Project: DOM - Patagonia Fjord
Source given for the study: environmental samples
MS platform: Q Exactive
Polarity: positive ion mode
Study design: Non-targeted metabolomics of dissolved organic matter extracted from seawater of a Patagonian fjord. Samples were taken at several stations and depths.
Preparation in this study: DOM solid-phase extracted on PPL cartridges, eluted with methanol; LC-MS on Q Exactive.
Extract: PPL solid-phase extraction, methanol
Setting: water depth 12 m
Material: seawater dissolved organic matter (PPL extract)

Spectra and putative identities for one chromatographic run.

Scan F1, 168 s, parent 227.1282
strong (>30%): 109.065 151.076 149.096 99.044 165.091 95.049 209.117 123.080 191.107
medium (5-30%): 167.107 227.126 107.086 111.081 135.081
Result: Ion C12H19O4+, likely [M+H]+ of C12H18O4; structure open. (p = 0.90).
Assigned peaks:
95.049 = C6H7O+
99.044 = C5H7O2+
107.086 = C8H11+
109.065 = C7H9O+
111.081 = C7H11O+
151.076 = C9H11O2+ (C3H8O2 lost)
165.091 = C10H13O2+ (C2H6O2 lost)
167.107 = C10H15O2+ (C2H4O2 lost)
191.107 = C12H15O2+ (2 H2O lost)
209.117 = C12H17O3+ (H2O lost)
227.126 = precursor

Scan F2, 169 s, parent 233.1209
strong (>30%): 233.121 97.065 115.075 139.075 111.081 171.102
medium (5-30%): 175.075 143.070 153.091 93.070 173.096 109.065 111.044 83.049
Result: The ion is best explained as C11H21O3S+.
Assigned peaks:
83.049 = C5H7O+
93.070 = C7H9+
97.065 = C6H9O+
109.065 = C7H9O+
111.044 = C6H7O2+
111.081 = C7H11O+
115.075 = C6H11O2+
139.075 = C8H11O2+ (C3H10OS lost)
143.070 = C7H11O3+ (C4H10S lost)
153.091 = C9H13O2+ (C2H8OS lost)
171.102 = C9H15O3+ (C2H6S lost)
233.121 = precursor

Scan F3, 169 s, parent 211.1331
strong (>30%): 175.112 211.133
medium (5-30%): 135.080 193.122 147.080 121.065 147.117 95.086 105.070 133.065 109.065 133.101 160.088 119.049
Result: Ion C12H19O3+, likely [M+H]+ of C12H18O3; structure open. (p = 0.79).
Assigned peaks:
95.086 = C7H11+
105.070 = C8H9+
109.065 = C7H9O+
121.065 = C8H9O+ (C4H10O2 lost)
133.065 = C9H9O+ (C3H10O2 lost)
147.080 = C10H11O+ (C2H8O2 lost)
147.117 = C11H15+ (CH2O2 + H2O lost)
175.112 = C12H15O+ (2 H2O lost)
193.122 = C12H17O2+ (H2O lost)
211.133 = precursor

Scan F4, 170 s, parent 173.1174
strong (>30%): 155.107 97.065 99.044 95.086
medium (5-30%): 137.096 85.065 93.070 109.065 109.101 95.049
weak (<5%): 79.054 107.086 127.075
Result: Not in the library, but it fragments like gamma-Decalactone (CCCCCCC1CCC(=O)O1) offset by +1.9793 = +O -CH2. 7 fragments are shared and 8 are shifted. Ion C9H17O3+, neutral C9H16O3. The formula is firmer than the structure.
Assigned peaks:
79.054 = C6H7+ (C3H10O3 lost)
85.065 = C5H9O+ (C4H8O2 lost)
93.070 = C7H9+ (C2H8O3 lost)
95.049 = C6H7O+ (C3H10O2 lost)
95.086 = C7H11+ (C2H6O3 lost)
97.065 = C6H9O+ (C3H8O2 lost)
99.044 = C5H7O2+ (C4H10O lost)
107.086 = C8H11+ (CH6O3 lost)
109.065 = C7H9O+ (C2H8O2 lost)
109.101 = C8H13+ (CH2O2 + H2O lost)
127.075 = C7H11O2+ (C2H6O lost)
137.096 = C9H13O+ (2 H2O lost)
155.107 = C9H15O2+ (H2O lost)

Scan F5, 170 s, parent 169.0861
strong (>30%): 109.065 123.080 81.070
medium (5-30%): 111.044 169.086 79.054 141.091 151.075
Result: Ion C9H13O3+, likely [M+H]+ of C9H12O3; structure open. (p = 0.83).
Structure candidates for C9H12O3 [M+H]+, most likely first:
0.14 3-methyl-2-(3-oxobutyl)-2H-furan-5-one, CC(=O)CCC1OC(=O)C=C1C
0.14 3,5-dimethyl-5-(2-oxopropyl)furan-2-one, CC(=O)CC1(C)C=C(C)C(=O)O1
0.05 CC(=O)CCC1=C(C)COC1=O (in silico)
0.67 other
Assigned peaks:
79.054 = C6H7+ (C3H6O3 lost)
81.070 = C6H9+ (C3H4O3 lost)
109.065 = C7H9O+ (C2H4O2 lost)
111.044 = C6H7O2+ (C3H6O lost)
141.091 = C8H13O2+ (CO lost)
151.075 = C9H11O2+ (H2O lost)
169.086 = precursor

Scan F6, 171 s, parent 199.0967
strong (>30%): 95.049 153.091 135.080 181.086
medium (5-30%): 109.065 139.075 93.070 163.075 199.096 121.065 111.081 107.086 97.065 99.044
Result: Ion C10H15O4+, likely [M+H]+ of C10H14O4; structure open. (p = 0.91).
Assigned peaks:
93.070 = C7H9+
95.049 = C6H7O+
97.065 = C6H9O+
99.044 = C5H7O2+
107.086 = C8H11+ (C2H4O4 lost)
109.065 = C7H9O+ (C3H6O3 lost)
111.081 = C7H11O+ (C3H4O3 lost)
121.065 = C8H9O+ (C2H6O3 lost)
139.075 = C8H11O2+ (C2H4O2 lost)
153.091 = C9H13O2+ (CH2O2 lost)
163.075 = C10H11O2+ (2 H2O lost)
181.086 = C10H13O3+ (H2O lost)
199.096 = precursor

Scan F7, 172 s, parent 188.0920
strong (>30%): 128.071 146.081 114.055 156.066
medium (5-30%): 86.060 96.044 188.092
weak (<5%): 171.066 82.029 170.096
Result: Ion C8H14NO4+, likely [M+H]+ of C8H13NO4; structure open. (p = 0.89).
Structure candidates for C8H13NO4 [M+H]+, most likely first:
0.09 methyl (2S,4R)-1-acetyl-4-hydroxypyrrolidine-2-carboxylate, COC(=O)C1CC(O)CN1C(C)=O
0.06 methyl (Z)-2-acetamido-4-methoxybut-2-enoate, COCC=C(NC(C)=O)C(=O)OC
0.85 other
Assigned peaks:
82.029 = C4H4NO+
86.060 = C4H8NO+
96.044 = C5H6NO+ (C3H8O3 lost)
114.055 = C5H8NO2+ (C3H6O2 lost)
128.071 = C6H10NO2+ (C2H4O2 lost)
146.081 = C6H12NO3+ (C2H2O lost)
156.066 = C7H10NO3+ (CH4O lost)
171.066 = C8H11O4+ (NH3 lost)
188.092 = precursor

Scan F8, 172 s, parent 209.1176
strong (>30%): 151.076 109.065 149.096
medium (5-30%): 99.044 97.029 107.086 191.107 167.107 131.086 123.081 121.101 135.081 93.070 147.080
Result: Ion formula C12H17O3+; adduct and structure open. (p = 1.00).
Assigned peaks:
93.070 = C7H9+
97.029 = C5H5O2+
99.044 = C5H7O2+
107.086 = C8H11+
109.065 = C7H9O+
131.086 = C10H11+ (C2H6O3 lost)
147.080 = C10H11O+ (C2H6O2 lost)
151.076 = C9H11O2+ (C3H6O lost)
167.107 = C10H15O2+ (C2H2O lost)
191.107 = C12H15O2+ (H2O lost)

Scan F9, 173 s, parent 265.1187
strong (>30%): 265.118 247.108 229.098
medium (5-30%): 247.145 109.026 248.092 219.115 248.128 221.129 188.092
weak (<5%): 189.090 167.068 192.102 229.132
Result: Ion formula C13H17N2O4+; adduct and structure open. (p = 0.99).
Assigned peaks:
188.092 = C8H14NO4+ (C5H3N lost)
189.090 = C12H13O2+ (CH4N2O2 lost)
192.102 = C11H14NO2+ (C2H3NO2 lost)
221.129 = C12H17N2O2+ (CO2 lost)
229.098 = C13H13N2O2+ (2 H2O lost)
247.108 = C13H15N2O3+ (H2O lost)
248.092 = C13H14NO4+ (NH3 lost)
265.118 = precursor

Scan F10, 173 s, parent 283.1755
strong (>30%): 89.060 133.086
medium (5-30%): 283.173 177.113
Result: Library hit: Hexaethylene glycol; C12H26O7; [M+H]+; OCCOCCOCCOCCOCCOCCO.
Assigned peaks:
89.060 = C4H9O2+ from *CCOCCO
177.113 = C8H17O4+ from *CCOCCOCCOCCO
283.173 = precursor

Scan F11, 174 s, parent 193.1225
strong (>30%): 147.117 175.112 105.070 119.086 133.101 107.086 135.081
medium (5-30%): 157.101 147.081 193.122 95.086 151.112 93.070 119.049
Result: Ion formula C12H17O2+; adduct and structure open. (p = 1.00).
Assigned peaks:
93.070 = C7H9+
95.086 = C7H11+ (C5H6O2 lost)
105.070 = C8H9+ (C4H8O2 lost)
107.086 = C8H11+ (C4H6O2 lost)
119.049 = C8H7O+ (C4H10O lost)
119.086 = C9H11+ (C3H6O2 lost)
147.081 = C10H11O+ (C2H6O lost)
147.117 = C11H15+ (CH2O2 lost)
151.112 = C10H15O+ (C2H2O lost)
157.101 = C12H13+ (2 H2O lost)
175.112 = C12H15O+ (H2O lost)
193.122 = precursor

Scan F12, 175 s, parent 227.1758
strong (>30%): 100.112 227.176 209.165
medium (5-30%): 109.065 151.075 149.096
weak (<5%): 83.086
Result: Ion formula C12H23N2O2+; adduct and structure open. (p = 1.00).
Assigned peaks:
83.086 = C6H11+
100.112 = C6H14N+
109.065 = C7H9O+
209.165 = C12H21N2O+ (H2O lost)
227.176 = precursor
